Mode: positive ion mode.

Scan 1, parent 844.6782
95.0853 (14, C7H11+), 97.1000 (5), 109.1017 (6, C8H13+), 121.1015 (5, C9H13+), 146.1203 (5), 184.0730 (6, C5H15NO4P+), 236.9922 (5), 545.0640 (5), 703.6598 (100, C46H87O4+), 704.6626 (10)
Annotation: The ion is C48H95NO8P+. Likely class: Glycerophospholipids. Confidence 1.00. tR 19.6 min. CE 30.

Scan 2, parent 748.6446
81.0697 (21, C6H9+), 83.0854 (18, C6H11+), 93.0695 (8, C7H9+), 95.0852 (22, C7H11+), 97.1010 (13, C7H13+), 107.0854 (10, C8H11+), 109.1011 (14, C8H13+), 111.0801 (10, C7H11O+), 111.1168 (6, C8H15+), 121.1010 (26, C9H13+), 123.1166 (11, C9H15+), 125.0962 (8, C8H13O+), 135.1167 (25, C10H15+), 149.1320 (10, C11H17+), 177.1640 (17, C13H21+), 195.1747 (12, C13H23O+), 205.1954 (16, C15H25+), 223.2044 (9, C15H27O+), 269.2103 (7, C16H29O3+), 297.2425 (53, C18H33O3+), 325.2738 (17, C20H37O3+), 351.2537 (7), 463.3814 (11), 491.4095 (54, C31H55O4+), 505.4280 (5), 519.4406 (100, C33H59O4+), 520.4489 (6), 547.4714 (34, C35H63O4+)
Annotation: Level 3: TG 43:3 | C46H82O6 | [M+NH4]+. Sum composition; the individual chains are not resolved. tR 19.6 min. CE 30.

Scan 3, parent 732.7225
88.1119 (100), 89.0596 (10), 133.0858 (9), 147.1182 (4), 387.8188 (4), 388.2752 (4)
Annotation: Level 4: C48H94NO3+. tR 19.4 min. CE 30.

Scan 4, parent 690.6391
81.0697 (46, C6H9+), 83.0854 (61, C6H11+), 85.1010 (30, C6H13+), 88.1118 (8), 93.0698 (10, C7H9+), 95.0853 (57, C7H11+), 97.1009 (100, C7H13+), 107.0850 (11, C8H11+), 109.1009 (48, C8H13+), 111.1165 (73, C8H15+), 121.1011 (17, C9H13+), 123.1165 (37, C9H15+), 125.1320 (29, C9H17+), 135.1165 (14, C10H15+), 137.1322 (18, C10H17+), 147.1165 (9, C11H15+), 149.1326 (14, C11H17+), 159.1168 (10, C12H15+), 161.1322 (12, C12H17+), 163.1480 (13, C12H19+), 173.1320 (14, C13H17+), 177.1635 (9, C13H21+), 187.1473 (9, C14H19+), 195.1372 (8, C12H19O2+), 209.1528 (8, C13H21O2+), 243.2104 (30, C18H27+), 261.2210 (47, C18H29O+), 279.2313 (73, C18H31O2+)
Annotation: The ion is C44H84NO4+. Confidence 0.91. tR 19.6 min. CE 30.

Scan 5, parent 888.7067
93.0698 (48, C7H9+), 95.0854 (100, C7H11+), 97.1011 (37, C7H13+), 105.0699 (66, C8H9+), 107.0859 (34, C8H11+), 109.1014 (60, C8H13+), 119.0858 (59, C9H11+), 121.1012 (57, C9H13+), 123.1172 (35, C9H15+), 129.0709 (28), 131.0857 (71, C10H11+), 132.0888 (24), 133.1018 (35, C10H13+), 135.1171 (49, C10H15+), 145.1013 (64, C11H13+), 149.1334 (31), 159.1173 (45, C12H15+), 161.1334 (29), 173.1331 (26, C13H17+), 201.1646 (60), 285.2429 (59), 286.2459 (39), 569.4595 (27, C40H59NO+•), 570.4566 (61), 571.4632 (32), 575.5005 (39), 576.5072 (24), 587.5068 (42)
Annotation: The ion is C57H94NO6+. Likely class: Glycerolipids. Confidence 0.98. tR 19.6 min. CE 30.

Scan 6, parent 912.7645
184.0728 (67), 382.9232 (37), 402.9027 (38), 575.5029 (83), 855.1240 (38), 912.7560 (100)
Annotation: No confident match or formula. tR 19.6 min. CE 30.

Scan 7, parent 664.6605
97.1010 (3), 238.2526 (10, C16H32N+), 250.2528 (100, C17H32N+), 251.2565 (4), 268.2639 (12, C17H34NO+), 440.2064 (2), 495.2689 (3), 496.2676 (11), 552.3300 (6), 628.6392 (3), 646.6509 (4)
Annotation: C43H86NO3+; most likely C43H85NO3 as [M+H]+. No structure assigned. Confidence 0.99. tR 19.5 min. CE 30.

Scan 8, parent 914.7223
97.1017 (27, C7H13+), 105.0698 (67, C8H9+), 107.0854 (84, C8H11+), 109.1015 (40, C8H13+), 117.0698 (52, C9H9+), 119.0856 (61, C9H11+), 121.1013 (62, C9H13+), 123.1168 (36, C9H15+), 129.0703 (27, C10H9+), 131.0852 (73, C10H11+), 133.1013 (59, C10H13+), 135.1168 (61, C10H15+), 145.1017 (47, C11H13+), 147.1166 (31, C11H15+), 157.1018 (29, C12H13+), 159.1169 (44, C12H15+), 161.1323 (67, C12H17+), 163.1483 (33, C12H19+), 173.1329 (38, C13H17+), 199.1488 (25), 201.1641 (94, C15H21+), 243.2122 (26), 267.2107 (33, C20H27+), 311.2580 (59, C19H35O3+), 335.2587 (25), 337.2762 (24, C24H35N+•), 595.4738 (100, C42H61NO+•), 619.4797 (28, C37H65NO6+•)
Annotation: The ion is C59H96NO6+. Likely class: Glycerolipids. Confidence 1.00. tR 19.5 min. CE 30.

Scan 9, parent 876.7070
93.0696 (47, C7H9+), 95.0853 (63, C7H11+), 105.0696 (41, C8H9+), 107.0854 (29, C8H11+), 109.1009 (30, C8H13+), 117.0695 (41, C9H9+), 119.0853 (67, C9H11+), 121.1008 (46, C9H13+), 123.1167 (22, C9H15+), 131.0853 (53, C10H11+), 133.1010 (47, C10H13+), 135.1163 (31, C10H15+), 143.0859 (18, C11H11+), 145.1009 (40, C11H13+), 147.1167 (21, C11H15+), 159.1166 (35, C12H15+), 161.1324 (42, C12H17+), 171.1163 (19, C13H15+), 173.1319 (27, C13H17+), 185.1324 (20, C14H17+), 187.1488 (16), 201.1634 (42, C15H21+), 241.1954 (16, C18H25+), 267.2098 (20, C20H27+), 299.2578 (56, C18H35O3+), 557.4561 (100, C36H61O4+), 563.5032 (40, C36H67O4+), 583.4724 (39, C38H63O4+)
Annotation: C56H94NO6+; most likely C56H90O6 as [M+NH4]+. No structure assigned. Likely class: Glycerolipids. Confidence 0.99. tR 19.6 min. CE 30.

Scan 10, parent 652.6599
81.0700 (3), 88.1124 (2), 95.0852 (3), 252.2687 (18, C17H34N+), 270.2788 (38, C17H36NO+), 288.2906 (9), 382.4041 (19, C25H52NO+), 616.6423 (8), 634.6494 (100, C42H84NO2+), 635.6541 (13), 652.6630 (2, precursor)
Annotation: C42H86NO3+; most likely C42H85NO3 as [M+H]+. No structure assigned. Likely class: Sphingolipids. Confidence 1.00. tR 19.5 min. CE 30.

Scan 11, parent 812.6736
93.0696 (5, C7H9+), 95.0853 (19, C7H11+), 97.1008 (3), 105.0697 (3), 107.0853 (10, C8H11+), 109.1009 (17, C8H13+), 119.0852 (5, C9H11+), 121.1009 (11, C9H13+), 123.1165 (11, C9H15+), 133.1006 (4, C10H13+), 135.1167 (12, C10H15+), 137.1320 (6, C10H17+), 145.1015 (2), 147.1167 (5, C11H15+), 149.1322 (13, C11H17+), 159.1171 (3), 161.1324 (5, C12H17+), 163.1477 (6, C12H19+), 175.1480 (4, C13H19+), 177.1636 (5, C13H21+), 181.0857 (5, C10H13O3+), 189.1632 (4), 197.0806 (100, C10H13O4+), 198.0843 (3), 203.1792 (3), 219.1016 (4), 231.1011 (5, C14H15O3+), 237.1115 (6, C13H17O4+)
Annotation: C51H90NO6+; most likely C51H86O6 as [M+NH4]+. No structure assigned. Confidence 0.90. tR 19.4 min. CE 30.

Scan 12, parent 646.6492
238.2529 (13, C16H32N+), 250.2527 (100, C17H32N+), 251.2559 (3), 268.2635 (19, C17H34NO+), 396.4240 (2), 646.6517 (4, precursor)
Annotation: The ion is C43H84NO2+. Confidence 0.97. tR 19.6 min. CE 30.

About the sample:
Organism or sample type: Caenorhabditis elegans
Acquired on: Thermo Orbitrap ID-X Tribrid
Study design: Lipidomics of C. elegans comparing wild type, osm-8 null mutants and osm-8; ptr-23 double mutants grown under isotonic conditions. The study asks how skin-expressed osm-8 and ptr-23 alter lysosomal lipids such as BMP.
Genotype: wild type
Medium: NGM plates with OP50, 51 mM NaCl
Material: whole worms (day 1 adults)
Time: day 1 adult
Method: positive mode lipidomics, C18
Dataset: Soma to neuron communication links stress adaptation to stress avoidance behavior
